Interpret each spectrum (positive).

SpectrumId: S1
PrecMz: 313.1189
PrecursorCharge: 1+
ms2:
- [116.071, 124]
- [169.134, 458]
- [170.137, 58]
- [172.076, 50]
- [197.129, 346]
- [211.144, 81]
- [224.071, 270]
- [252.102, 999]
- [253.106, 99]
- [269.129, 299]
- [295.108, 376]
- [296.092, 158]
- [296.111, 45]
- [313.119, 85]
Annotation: Formula only (level 4): C17H16N2O4, [M+H]+. Retention 1.9 min.
Assigned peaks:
116.071 = C5H10NO2+
172.076 = C11H10NO+
224.071 = C14H10NO2+
252.102 = C16H14NO2+
269.129 = C16H17N2O2+
295.108 = C17H15N2O3+
296.092 = C17H14NO4+
313.119 = C17H17N2O4+ precursor

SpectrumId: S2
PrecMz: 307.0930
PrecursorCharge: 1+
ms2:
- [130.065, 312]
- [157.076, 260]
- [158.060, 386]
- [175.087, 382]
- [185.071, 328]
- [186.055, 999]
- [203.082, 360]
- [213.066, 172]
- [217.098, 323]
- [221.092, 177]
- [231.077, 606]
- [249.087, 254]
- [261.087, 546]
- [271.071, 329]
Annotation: Likely formula C14H14N2O6 ([M+H]+, ion C14H15N2O6+). Estimated probability 0.92. Retention 1.6 min.
Assigned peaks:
130.065 = C9H8N+
157.076 = C10H9N2+
158.060 = C10H8NO+
175.087 = C10H11N2O+
185.071 = C11H9N2O+
186.055 = C11H8NO2+
203.082 = C11H11N2O2+
213.066 = C12H9N2O2+
217.098 = C12H13N2O2+
221.092 = C11H13N2O3+
231.077 = C12H11N2O3+
249.087 = C12H13N2O4+
261.087 = C13H13N2O4+
271.071 = C14H11N2O4+

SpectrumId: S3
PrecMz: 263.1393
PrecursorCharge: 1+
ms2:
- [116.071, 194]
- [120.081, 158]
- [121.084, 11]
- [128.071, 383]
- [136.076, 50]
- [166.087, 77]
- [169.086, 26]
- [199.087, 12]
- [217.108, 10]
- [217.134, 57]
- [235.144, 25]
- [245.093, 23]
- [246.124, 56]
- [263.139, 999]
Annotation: Ion formula C14H19N2O3+; adduct and structure open. Estimated probability 0.99. Retention 2.2 min.
Assigned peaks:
116.071 = C5H10NO2+
120.081 = C8H10N+
128.071 = C6H10NO2+
136.076 = C8H10NO+
166.087 = C9H12NO2+
169.086 = C9H13O3+
217.134 = C13H17N2O+
235.144 = C13H19N2O2+
263.139 = C14H19N2O3+ precursor

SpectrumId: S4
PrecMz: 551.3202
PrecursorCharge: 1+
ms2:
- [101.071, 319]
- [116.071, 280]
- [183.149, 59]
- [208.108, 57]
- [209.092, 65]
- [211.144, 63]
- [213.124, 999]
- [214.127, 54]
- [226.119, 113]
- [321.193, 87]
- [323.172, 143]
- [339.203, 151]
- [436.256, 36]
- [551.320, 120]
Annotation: Likely formula C26H42N6O7 ([M+H]+, ion C26H43N6O7+). Class: Polypeptides. Estimated probability 0.95. Retention 2.3 min.
Assigned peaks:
101.071 = C4H9N2O+
116.071 = C5H10NO2+
183.149 = C10H19N2O+
208.108 = C10H14N3O2+
209.092 = C10H13N2O3+
211.144 = C11H19N2O2+
213.124 = C10H17N2O3+
226.119 = C10H16N3O3+
321.193 = C16H25N4O3+
323.172 = C15H23N4O4+
339.203 = C16H27N4O4+
551.320 = C26H43N6O7+ precursor

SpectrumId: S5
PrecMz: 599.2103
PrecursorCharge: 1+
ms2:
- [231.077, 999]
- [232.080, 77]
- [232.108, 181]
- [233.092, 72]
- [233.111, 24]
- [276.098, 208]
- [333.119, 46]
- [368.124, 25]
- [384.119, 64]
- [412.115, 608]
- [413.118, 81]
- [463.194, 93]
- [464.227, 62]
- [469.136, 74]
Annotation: Likely formula C27H30N6O10 ([M+H]+, ion C27H31N6O10+). Class: Carboxylic acids and derivatives. Estimated probability 0.98. Retention 2.9 min.
Possible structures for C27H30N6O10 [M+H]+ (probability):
O=C(CNC(=O)C(CCCNC(=O)c1cccc(O)c1O)NC(=O)c1c(O)ccc2ocnc12)NC1CCCN(O)C1=O, p=0.18
none of these, p=0.82
Assigned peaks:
231.077 = C12H11N2O3+
232.108 = C12H14N3O2+
233.092 = C12H13N2O3+
276.098 = C13H14N3O4+
384.119 = C19H18N3O6+
412.115 = C20H18N3O7+
463.194 = C20H27N6O7+
469.136 = C22H21N4O8+

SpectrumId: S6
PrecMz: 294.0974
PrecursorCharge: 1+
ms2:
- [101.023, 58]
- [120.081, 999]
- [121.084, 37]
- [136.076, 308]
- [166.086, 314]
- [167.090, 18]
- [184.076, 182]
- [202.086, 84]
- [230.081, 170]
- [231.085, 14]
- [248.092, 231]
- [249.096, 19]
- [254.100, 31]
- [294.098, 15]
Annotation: Likely formula C14H15NO6 ([M+H]+, ion C14H16NO6+). Class: Carboxylic acids and derivatives. Estimated probability 0.98. Retention 2.3 min.
Possible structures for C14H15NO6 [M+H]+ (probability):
O=C(CCC(=O)C(=O)O)NC(Cc1ccccc1)C(=O)O (in silico), p=0.08
O=C(O)CCC(=O)C(=O)NC(Cc1ccccc1)C(=O)O (in silico), p=0.04
none of these, p=0.88
Assigned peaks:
101.023 = C4H5O3+
120.081 = C8H10N+
136.076 = C8H10NO+
166.086 = C9H12NO2+
184.076 = C12H10NO+
202.086 = C12H12NO2+
230.081 = C13H12NO3+
248.092 = C13H14NO4+
294.098 = C14H16NO6+ precursor

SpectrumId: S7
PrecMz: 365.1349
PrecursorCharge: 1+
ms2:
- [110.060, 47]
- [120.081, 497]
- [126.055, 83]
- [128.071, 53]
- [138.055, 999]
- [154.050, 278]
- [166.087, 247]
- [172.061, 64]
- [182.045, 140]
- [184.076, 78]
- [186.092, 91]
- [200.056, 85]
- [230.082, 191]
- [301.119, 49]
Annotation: Likely formula C17H20N2O7 ([M+H]+, ion C17H21N2O7+). Class: Carboxylic acids and derivatives. Estimated probability 0.84. Retention 2.4 min.
Assigned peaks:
110.060 = C6H8NO+
120.081 = C8H10N+
126.055 = C6H8NO2+
128.071 = C6H10NO2+
138.055 = C7H8NO2+
154.050 = C7H8NO3+
166.087 = C9H12NO2+
172.061 = C7H10NO4+
182.045 = C8H8NO4+
184.076 = C12H10NO+
186.092 = C12H12NO+
200.056 = C8H10NO5+
230.082 = C13H12NO3+
301.119 = C16H17N2O4+

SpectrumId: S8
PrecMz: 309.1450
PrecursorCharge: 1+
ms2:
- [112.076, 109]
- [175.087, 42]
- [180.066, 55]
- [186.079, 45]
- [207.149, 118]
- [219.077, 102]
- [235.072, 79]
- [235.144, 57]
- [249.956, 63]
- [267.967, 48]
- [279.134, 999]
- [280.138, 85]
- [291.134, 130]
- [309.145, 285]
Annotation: Best ion formula, uncertain: C15H21N2O5+. Estimated probability 0.66. Retention 1.9 min.
Assigned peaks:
112.076 = C6H10NO+
175.087 = C10H11N2O+
180.066 = C9H10NO3+
207.149 = C12H19N2O+
219.077 = C11H11N2O3+
235.072 = C11H11N2O4+
235.144 = C13H19N2O2+
279.134 = C14H19N2O4+
291.134 = C15H19N2O4+
309.145 = C15H21N2O5+ precursor

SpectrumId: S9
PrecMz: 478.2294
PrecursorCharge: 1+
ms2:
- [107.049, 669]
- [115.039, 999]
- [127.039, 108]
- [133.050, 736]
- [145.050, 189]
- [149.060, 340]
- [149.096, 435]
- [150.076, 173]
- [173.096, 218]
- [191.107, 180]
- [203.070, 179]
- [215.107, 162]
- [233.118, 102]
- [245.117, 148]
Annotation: C21H32O11, [M+NH4]+, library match (level 2). SMILES CC(CCc1ccc(O)cc1)OC1OC(COC2OCC(O)(CO)C2O)C(O)C(O)C1O Regioisomers cannot be ruled out by MS2. Belongs to Lipids and lipid-like molecules > Fatty Acyls. Retention 2.5 min.
Assigned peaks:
107.049 = C7H7O+
115.039 = C5H7O3+
127.039 = C6H7O3+
133.050 = C5H9O4+
145.050 = C6H9O4+
149.060 = C9H9O2+
149.096 = C10H13O+
150.076 = C5H12NO4+
173.096 = C12H13O+
191.107 = C12H15O2+
203.070 = C12H11O3+
215.107 = C14H15O2+
233.118 = C14H17O3+
245.117 = C15H17O3+

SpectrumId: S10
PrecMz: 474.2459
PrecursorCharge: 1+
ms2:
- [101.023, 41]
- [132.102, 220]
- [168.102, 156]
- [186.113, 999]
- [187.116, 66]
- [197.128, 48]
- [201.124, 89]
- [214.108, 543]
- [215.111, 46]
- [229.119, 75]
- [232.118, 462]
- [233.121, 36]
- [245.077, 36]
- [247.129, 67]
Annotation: Unknown. Retention 2.2 min.

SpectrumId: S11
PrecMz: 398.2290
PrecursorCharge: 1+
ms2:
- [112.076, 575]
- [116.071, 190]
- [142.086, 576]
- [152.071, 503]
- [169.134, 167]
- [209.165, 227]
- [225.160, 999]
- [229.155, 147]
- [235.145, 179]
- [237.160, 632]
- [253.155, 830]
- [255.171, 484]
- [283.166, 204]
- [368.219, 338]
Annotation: Likely formula C19H31N3O6 ([M+H]+, ion C19H32N3O6+). Estimated probability 0.81. Retention 2.7 min.
Assigned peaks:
112.076 = C6H10NO+
116.071 = C5H10NO2+
142.086 = C7H12NO2+
152.071 = C8H10NO2+
169.134 = C9H17N2O+
209.165 = C12H21N2O+
225.160 = C12H21N2O2+
229.155 = C11H21N2O3+
235.145 = C13H19N2O2+
237.160 = C13H21N2O2+
253.155 = C13H21N2O3+
255.171 = C13H23N2O3+
283.166 = C14H23N2O4+
368.219 = C18H30N3O5+

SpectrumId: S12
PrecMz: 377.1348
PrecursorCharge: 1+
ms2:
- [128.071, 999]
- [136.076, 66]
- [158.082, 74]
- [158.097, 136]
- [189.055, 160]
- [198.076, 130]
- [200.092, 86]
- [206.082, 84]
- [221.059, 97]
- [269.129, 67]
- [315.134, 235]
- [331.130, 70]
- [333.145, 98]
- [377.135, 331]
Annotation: Likely formula C18H20N2O7 ([M+H]+, ion C18H21N2O7+). Estimated probability 0.75. Retention 1.6 min.
Assigned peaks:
128.071 = C6H10NO2+
136.076 = C8H10NO+
158.082 = C7H12NO3+
158.097 = C11H12N+
189.055 = C11H9O3+
198.076 = C9H12NO4+
200.092 = C9H14NO4+
206.082 = C11H12NO3+
221.059 = C15H9O2+
269.129 = C16H17N2O2+
315.134 = C17H19N2O4+
331.130 = C17H19N2O5+
333.145 = C17H21N2O5+
377.135 = C18H21N2O7+ precursor

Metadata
Organism: Rhodococcus sp. OK551
Instrument: Q Exactive
Medium: R2A
Extract: methanol-water (1:1)
Method: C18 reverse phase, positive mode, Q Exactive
Material: culture supernatant
Strain: Rhodococcus sp. OK551
Title: Populus trees 153 microbial isolates
